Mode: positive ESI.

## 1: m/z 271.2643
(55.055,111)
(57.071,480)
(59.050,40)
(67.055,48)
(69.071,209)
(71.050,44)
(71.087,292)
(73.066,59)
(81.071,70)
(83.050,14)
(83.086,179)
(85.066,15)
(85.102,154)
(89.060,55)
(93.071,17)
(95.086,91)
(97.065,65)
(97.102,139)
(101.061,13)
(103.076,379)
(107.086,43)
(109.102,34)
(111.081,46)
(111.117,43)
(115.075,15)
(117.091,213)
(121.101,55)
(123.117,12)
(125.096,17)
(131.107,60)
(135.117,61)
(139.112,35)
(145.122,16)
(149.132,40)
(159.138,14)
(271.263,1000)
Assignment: Ion C17H35O2+, likely [M+H]+ of C17H34O2; structure open. Class: Fatty Acyls. RT = 12.9 min.
Peaks: 55.055 C4H7+ | 57.071 C4H9+ | 59.050 C3H7O+ | 67.055 C5H7+ | 69.071 C5H9+ | 71.050 C4H7O+ | 71.087 C5H11+ | 73.066 C4H9O+ | 81.071 C6H9+ | 83.086 C6H11+ | 85.102 C6H13+ | 95.086 C7H11+ | 97.065 C6H9O+ | 97.102 C7H13+ | 103.076 C5H11O2+ | 107.086 C8H11+ | 109.102 C8H13+ | 111.081 C7H11O+ | 111.117 C8H15+ | 117.091 C6H13O2+ | 121.101 C9H13+ | 131.107 C7H15O2+ | 135.117 C10H15+ | 139.112 C9H15O+ | 149.132 C11H17+ | 271.263 precursor
Chance of each structure for C17H34O2 [M+H]+: Methyl hexadecanoate, CCCCCCCCCCCCCCCC(=O)OC, p=0.38 | something else, p=0.62

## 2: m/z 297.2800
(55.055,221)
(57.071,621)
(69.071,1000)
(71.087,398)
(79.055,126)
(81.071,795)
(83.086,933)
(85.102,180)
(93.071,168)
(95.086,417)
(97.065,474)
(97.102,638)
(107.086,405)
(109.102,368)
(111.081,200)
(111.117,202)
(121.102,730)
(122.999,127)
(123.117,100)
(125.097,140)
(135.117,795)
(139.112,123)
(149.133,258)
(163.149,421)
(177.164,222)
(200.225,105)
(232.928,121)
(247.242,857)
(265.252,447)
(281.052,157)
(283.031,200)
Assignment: Composition C19H37O2+; not identified further. Class: Fatty Acyls. RT = 12.9 min.
Peaks: 55.055 C4H7+ | 57.071 C4H9+ | 69.071 C5H9+ | 71.087 C5H11+ | 79.055 C6H7+ | 81.071 C6H9+ | 83.086 C6H11+ | 85.102 C6H13+ | 93.071 C7H9+ | 95.086 C7H11+ | 97.065 C6H9O+ | 97.102 C7H13+ | 107.086 C8H11+ | 109.102 C8H13+ | 111.081 C7H11O+ | 111.117 C8H15+ | 121.102 C9H13+ | 123.117 C9H15+ | 125.097 C8H13O+ | 135.117 C10H15+ | 139.112 C9H15O+ | 149.133 C11H17+ | 163.149 C12H19+

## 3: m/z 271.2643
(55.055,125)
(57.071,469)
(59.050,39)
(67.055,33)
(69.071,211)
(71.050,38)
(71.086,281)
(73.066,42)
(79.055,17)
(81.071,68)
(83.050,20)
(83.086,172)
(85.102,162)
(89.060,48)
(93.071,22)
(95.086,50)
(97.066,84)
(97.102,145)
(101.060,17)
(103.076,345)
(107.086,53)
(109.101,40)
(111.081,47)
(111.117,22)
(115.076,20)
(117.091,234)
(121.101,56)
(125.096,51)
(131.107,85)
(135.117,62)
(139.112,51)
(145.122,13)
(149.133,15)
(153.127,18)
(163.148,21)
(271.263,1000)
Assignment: Ion C17H35O2+, likely [M+H]+ of C17H34O2; structure open. Class: Fatty Acyls. RT = 13.0 min.
Peaks: 55.055 C4H7+ | 57.071 C4H9+ | 59.050 C3H7O+ | 67.055 C5H7+ | 69.071 C5H9+ | 71.050 C4H7O+ | 71.086 C5H11+ | 73.066 C4H9O+ | 81.071 C6H9+ | 83.050 C5H7O+ | 83.086 C6H11+ | 85.102 C6H13+ | 93.071 C7H9+ | 95.086 C7H11+ | 97.066 C6H9O+ | 97.102 C7H13+ | 103.076 C5H11O2+ | 107.086 C8H11+ | 109.101 C8H13+ | 111.081 C7H11O+ | 111.117 C8H15+ | 115.076 C6H11O2+ | 117.091 C6H13O2+ | 121.101 C9H13+ | 125.096 C8H13O+ | 131.107 C7H15O2+ | 135.117 C10H15+ | 139.112 C9H15O+ | 271.263 precursor
Chance of each structure for C17H34O2 [M+H]+: Methyl hexadecanoate, CCCCCCCCCCCCCCCC(=O)OC, p=0.38 | something else, p=0.62

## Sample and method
Organism or sample type: Streptomyces coelicolor
Instrument: Diones UltiMate 3000
Preparation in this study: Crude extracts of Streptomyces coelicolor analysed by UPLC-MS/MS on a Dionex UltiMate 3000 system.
Project: Streptomyces data August 2019
Tags: Streptomyces
